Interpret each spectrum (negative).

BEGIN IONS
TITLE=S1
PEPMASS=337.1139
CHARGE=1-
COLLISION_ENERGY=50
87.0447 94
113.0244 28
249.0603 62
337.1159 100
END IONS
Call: The ion is C13H21O10-.
Annotated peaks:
  m/z 337.1159 C13H21O10- precursor
  m/z 113.0244 C5H5O3-
  m/z 87.0447 C4H7O2-

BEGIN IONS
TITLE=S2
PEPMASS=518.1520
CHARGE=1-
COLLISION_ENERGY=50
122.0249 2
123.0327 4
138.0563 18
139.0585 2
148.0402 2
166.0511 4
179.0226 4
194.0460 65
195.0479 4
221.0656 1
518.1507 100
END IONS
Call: C21H28NO14-; most likely C21H29NO14 as [M-H]-. No structure assigned. Likely class: Benzoxazines.
Annotated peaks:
  m/z 518.1507 C21H28NO14- precursor
  m/z 194.0460 C9H8NO4-
  m/z 166.0511 C8H8NO3-
  m/z 138.0563 C7H8NO2-

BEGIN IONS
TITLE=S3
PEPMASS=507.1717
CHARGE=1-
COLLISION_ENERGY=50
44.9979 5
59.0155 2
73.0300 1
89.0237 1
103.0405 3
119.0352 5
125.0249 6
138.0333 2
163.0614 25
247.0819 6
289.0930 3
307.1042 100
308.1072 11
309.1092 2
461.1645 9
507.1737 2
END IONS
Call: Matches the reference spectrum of Hexopyranoside, 3,4-dimethoxyphenyl 6-O-(6-deoxy-alpha-L-mannopyranosyl)-. Formula C20H30O12, ion [M+HCOO]-, structure COc1ccc(OC2OC(COC3OC(C)C(O)C(O)C3O)C(O)C(O)C2O)cc1OC. Regioisomers cannot be ruled out by MS2. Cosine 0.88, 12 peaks.
Annotated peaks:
  m/z 507.1737 C21H31O14- precursor
  m/z 307.1042 C12H19O9-
  m/z 289.0930 C12H17O8-
  m/z 247.0819 C10H15O7-
  m/z 163.0614 C6H11O5-
  m/z 125.0249 C6H5O3-
  m/z 119.0352 C4H7O4-
  m/z 103.0405 C4H7O3-
  m/z 89.0237 C3H5O3-
  m/z 73.0300 C3H5O2-
  m/z 44.9979 CHO2-

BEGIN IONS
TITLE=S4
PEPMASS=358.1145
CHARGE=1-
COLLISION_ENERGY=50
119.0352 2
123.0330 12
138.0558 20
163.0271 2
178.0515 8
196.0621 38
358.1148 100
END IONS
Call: C15H20NO9-; most likely C15H21NO9 as [M-H]-. No structure assigned.
Annotated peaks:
  m/z 358.1148 C15H20NO9- precursor
  m/z 196.0621 C9H10NO4-
  m/z 178.0515 C9H8NO3-
  m/z 138.0558 C7H8NO2-
  m/z 123.0330 C6H5NO2-•
  m/z 119.0352 C4H7O4-

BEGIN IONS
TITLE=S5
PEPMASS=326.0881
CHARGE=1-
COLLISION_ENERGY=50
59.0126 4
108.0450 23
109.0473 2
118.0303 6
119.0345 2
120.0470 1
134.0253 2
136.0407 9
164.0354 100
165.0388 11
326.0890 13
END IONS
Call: Neutral formula C14H17NO8 ([M-H]-); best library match HBOA + O-Hex, SMILES O=C1Nc2ccccc2OC1OC1OC(CO)C(O)C(O)C1O. No standard was run, so an isomer is possible. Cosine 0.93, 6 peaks.
Annotated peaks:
  m/z 326.0890 C14H16NO8- precursor
  m/z 164.0354 C8H6NO3-
  m/z 136.0407 C7H6NO2-
  m/z 118.0303 C7H4NO-
  m/z 108.0450 C6H6NO-

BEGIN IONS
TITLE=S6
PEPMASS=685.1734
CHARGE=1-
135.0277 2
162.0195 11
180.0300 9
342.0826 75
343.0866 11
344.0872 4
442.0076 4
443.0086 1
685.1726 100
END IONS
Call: The ion is C28H33N2O18-. Another ion of the same compound would help confirm this.
Annotated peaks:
  m/z 685.1726 C28H33N2O18- precursor
  m/z 342.0826 C14H16NO9-
  m/z 180.0300 C8H6NO4-

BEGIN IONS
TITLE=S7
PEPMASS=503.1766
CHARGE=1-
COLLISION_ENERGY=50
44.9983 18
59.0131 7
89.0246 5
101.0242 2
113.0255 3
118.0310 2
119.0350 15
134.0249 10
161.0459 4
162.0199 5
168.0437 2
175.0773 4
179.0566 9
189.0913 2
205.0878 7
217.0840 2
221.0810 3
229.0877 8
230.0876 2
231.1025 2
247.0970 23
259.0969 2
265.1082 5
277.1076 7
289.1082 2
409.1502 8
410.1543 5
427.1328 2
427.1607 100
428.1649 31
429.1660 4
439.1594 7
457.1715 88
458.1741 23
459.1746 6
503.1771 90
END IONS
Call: The ion is C22H31O13-.
Annotated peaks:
  m/z 503.1771 C22H31O13- precursor
  m/z 457.1715 C21H29O11- (loss of CH2O2)
  m/z 427.1607 C20H27O10- (loss of C2H4O3)
  m/z 409.1502 C20H25O9- (loss of C2H6O4)
  m/z 277.1076 C15H17O5-
  m/z 265.1082 C14H17O5-
  m/z 247.0970 C14H15O4-
  m/z 229.0877 C14H13O3-
  m/z 205.0878 C12H13O3-
  m/z 179.0566 C6H11O6-
  m/z 119.0350 C4H7O4-
  m/z 89.0246 C3H5O3-
  m/z 59.0131 C2H3O2-
  m/z 44.9983 CHO2-

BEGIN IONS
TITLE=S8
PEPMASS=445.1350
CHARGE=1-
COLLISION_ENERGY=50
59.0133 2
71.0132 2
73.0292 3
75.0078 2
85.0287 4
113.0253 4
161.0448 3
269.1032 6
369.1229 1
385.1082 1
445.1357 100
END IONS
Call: C19H25O12-; most likely C19H26O12 as [M-H]-. No structure assigned.
Candidates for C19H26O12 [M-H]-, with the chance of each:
  O=C(O)C1OC(OC2C(CO)OC(OCc3ccccc3)C(O)C2O)C(O)C(O)C1O (in silico) 0.19
  O=C(O)C1OC(OC2C(O)C(CO)OC(OCc3ccccc3)C2O)C(O)C(O)C1O 0.08
  not listed 0.73
Annotated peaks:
  m/z 445.1357 C19H25O12- precursor
  m/z 269.1032 C13H17O6-
  m/z 161.0448 C6H9O5-
  m/z 113.0253 C5H5O3-
  m/z 85.0287 C4H5O2-
  m/z 75.0078 C2H3O3-
  m/z 73.0292 C3H5O2-
  m/z 71.0132 C3H3O2-
  m/z 59.0133 C2H3O2-

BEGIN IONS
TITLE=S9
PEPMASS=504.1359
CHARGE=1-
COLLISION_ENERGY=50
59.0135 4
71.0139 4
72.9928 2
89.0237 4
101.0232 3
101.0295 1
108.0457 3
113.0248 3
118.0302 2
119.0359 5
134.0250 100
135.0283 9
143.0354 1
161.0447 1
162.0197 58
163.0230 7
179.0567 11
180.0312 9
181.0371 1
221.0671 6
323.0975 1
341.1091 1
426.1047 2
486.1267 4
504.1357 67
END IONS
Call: DIBOA + O-Hex-Hex, O=C1C(OC2OC(CO)C(OC3OC(CO)C(O)C(O)C3O)C(O)C2O)Oc2ccccc2N1O or a close isomer (C20H27NO14, [M-H]-). Likely class: Benzoxazines.
Candidates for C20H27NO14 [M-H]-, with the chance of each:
  DIBOA + O-Hex-Hex, O=C1C(OC2OC(CO)C(OC3OC(CO)C(O)C(O)C3O)C(O)C2O)Oc2ccccc2N1O 0.13
  O=C1C(OC2OC(CO)C(O)C(OC3OC(CO)C(O)C(O)C3O)C2O)Oc2ccccc2N1O (in silico) 0.06
  not listed 0.81
Annotated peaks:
  m/z 504.1357 C20H26NO14- precursor
  m/z 486.1267 C20H24NO13- (loss of H2O)
  m/z 221.0671 C8H13O7-
  m/z 180.0312 C8H6NO4-
  m/z 179.0567 C6H11O6-
  m/z 134.0250 C7H4NO2-
  m/z 119.0359 C4H7O4-

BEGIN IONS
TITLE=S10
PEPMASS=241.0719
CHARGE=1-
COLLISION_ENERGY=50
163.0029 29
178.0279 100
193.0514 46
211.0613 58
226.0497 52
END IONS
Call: The ion is C11H13O6-.
Candidates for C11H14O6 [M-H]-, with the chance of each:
  2,3-dihydroxy-1-(4-hydroxy-3,5-dimethoxyphenyl)propan-1-one, COc1cc(C(=O)C(O)CO)cc(OC)c1O 0.14
  COc1cc(C(=O)C(O)CO)cc(CO)c1O 0.03
  not listed 0.83
Annotated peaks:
  m/z 211.0613 C10H11O5- (loss of CH2O)
  m/z 193.0514 C10H9O4- (loss of CH4O2)
  m/z 178.0279 C9H6O4-•

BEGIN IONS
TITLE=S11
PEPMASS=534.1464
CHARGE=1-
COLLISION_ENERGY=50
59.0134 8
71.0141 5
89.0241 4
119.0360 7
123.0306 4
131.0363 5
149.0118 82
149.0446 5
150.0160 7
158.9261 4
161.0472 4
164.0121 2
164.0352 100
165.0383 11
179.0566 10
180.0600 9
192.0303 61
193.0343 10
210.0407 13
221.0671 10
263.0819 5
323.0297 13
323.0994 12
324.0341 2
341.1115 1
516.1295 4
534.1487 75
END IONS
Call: C21H28NO15-; most likely C21H29NO15 as [M-H]-. No structure assigned. Likely class: Benzoxazines.
Candidates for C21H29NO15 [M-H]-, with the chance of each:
  DIBOA dihexose, COc1ccc2c(c1)OC(OC1OC(CO)C(O)C(OC3OC(CO)C(O)C(O)C3O)C1O)C(=O)N2O 0.06
  COc1ccc2c(c1)OC(OC1OC(COC3OC(CO)C(O)C(O)C3O)C(O)C(O)C1O)C(=O)N2O (in silico) 0.04
  COc1ccc2c(c1)OC(OC1OC(CO)C(O)C(O)C1O)C(=O)N2OC1OC(CO)C(O)C(O)C1O 0.03
  DIMBOA + O-Hex-Hex, COc1ccc2c(c1)OC(OC1OC(CO)C(O)C(O)C1OC1OC(CO)C(O)C(O)C1O)C(=O)N2O (in silico) 0.03
  not listed 0.84
Annotated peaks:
  m/z 534.1487 C21H28NO15- precursor
  m/z 221.0671 C8H13O7-
  m/z 210.0407 C9H8NO5-
  m/z 192.0303 C9H6NO4-
  m/z 179.0566 C6H11O6-
  m/z 164.0352 C8H6NO3-
  m/z 149.0446 C5H9O5-
  m/z 123.0306 C3H7O5-
  m/z 89.0241 C3H5O3-
  m/z 71.0141 C3H3O2-
  m/z 59.0134 C2H3O2-

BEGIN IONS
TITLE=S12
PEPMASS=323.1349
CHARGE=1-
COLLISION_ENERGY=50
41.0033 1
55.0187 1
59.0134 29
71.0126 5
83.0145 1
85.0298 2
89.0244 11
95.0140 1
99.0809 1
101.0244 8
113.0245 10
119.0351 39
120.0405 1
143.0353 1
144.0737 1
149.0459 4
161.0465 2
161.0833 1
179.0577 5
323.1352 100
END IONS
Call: C13H23O9-; most likely C13H24O9 as [M-H]-. No structure assigned.
Annotated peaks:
  m/z 323.1352 C13H23O9- precursor
  m/z 161.0465 C6H9O5-
  m/z 149.0459 C5H9O5-
  m/z 119.0351 C4H7O4-
  m/z 113.0245 C5H5O3-
  m/z 101.0244 C4H5O3-
  m/z 89.0244 C3H5O3-
  m/z 85.0298 C4H5O2-
  m/z 59.0134 C2H3O2-
